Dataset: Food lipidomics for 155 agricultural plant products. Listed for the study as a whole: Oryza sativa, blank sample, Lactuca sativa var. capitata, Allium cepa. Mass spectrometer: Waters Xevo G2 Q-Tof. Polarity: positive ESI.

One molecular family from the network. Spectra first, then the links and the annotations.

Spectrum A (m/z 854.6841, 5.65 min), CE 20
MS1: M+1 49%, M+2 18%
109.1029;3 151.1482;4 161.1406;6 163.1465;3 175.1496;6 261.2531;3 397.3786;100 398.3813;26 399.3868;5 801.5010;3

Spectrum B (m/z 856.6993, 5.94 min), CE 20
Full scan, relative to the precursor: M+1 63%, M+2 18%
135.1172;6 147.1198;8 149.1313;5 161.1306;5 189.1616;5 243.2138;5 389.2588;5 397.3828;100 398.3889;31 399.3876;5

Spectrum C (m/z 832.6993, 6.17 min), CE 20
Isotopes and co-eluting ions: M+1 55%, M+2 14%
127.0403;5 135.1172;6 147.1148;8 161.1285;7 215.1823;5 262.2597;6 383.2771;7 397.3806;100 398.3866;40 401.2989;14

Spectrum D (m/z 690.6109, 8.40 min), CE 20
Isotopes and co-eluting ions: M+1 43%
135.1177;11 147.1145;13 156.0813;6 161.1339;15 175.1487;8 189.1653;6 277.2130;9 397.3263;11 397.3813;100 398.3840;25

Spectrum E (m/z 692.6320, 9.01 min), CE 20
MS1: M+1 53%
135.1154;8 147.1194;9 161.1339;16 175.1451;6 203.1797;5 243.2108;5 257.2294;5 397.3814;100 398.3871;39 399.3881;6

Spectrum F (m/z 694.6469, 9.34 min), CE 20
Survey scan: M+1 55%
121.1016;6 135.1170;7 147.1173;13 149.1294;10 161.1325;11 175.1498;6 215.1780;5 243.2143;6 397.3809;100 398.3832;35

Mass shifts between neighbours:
B - F: 162.0524 (+C6H10O5)
B - E: 164.0672 (+C6H12O5)
B - A: 2.0151 (+H2)
B - C: 24.0000 (+C2)
B - D: 166.0884 (+C6H14O5)

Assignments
B: Tentative: *OCC1OC(OC2CCC3(C)C(=CCC4C3CCC3(C)C(C(C)CCC(CC)C(C)C)CCC43)C2)C(O)C(O)C1O with * = one 18:2 acyl chain (C53H90O7, [M+NH4]+).
F: Composition C47H84NO2+; not identified further. Class: Steroids and steroid derivatives.
E: Ion C47H82NO2+, likely [M+NH4]+ of C47H78O2; structure open. Class: Steroids and steroid derivatives.
A: Composition C53H92NO7+; not identified further. Class: Steroids and steroid derivatives.
C: Formula C51H90O7, ion [M+NH4]+. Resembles Sitoindoside I (CCCCCCCCCCCCCCCC(=O)OCC1OC(OC2CCC3(C)C(=CCC4C3CCC3(C)C(C(C)CCC(CC)C(C)C)CCC43)C2)C(O)C(O)C1O) but not peak for peak; possibly an isomer. The spectrum does not place double bonds or branches. (Lipids and lipid-like molecules > Steroids and steroid derivatives)
D: Assigned ions: 397.3813 C29H49+, 175.1487 C13H19+, 156.0813 C11H10N+, 135.1177 C10H15+. SE 29:1/18:4, CCC=CCC=CCC=CCC=CCCCCC(=O)OC1CCC2(C)C(=CCC3C2CCC2(C)C(C(C)CCC(CC)C(C)C)CCC32)C1 or a close isomer (C47H76O2, [M+NH4]+). Estimated probability 1.00.
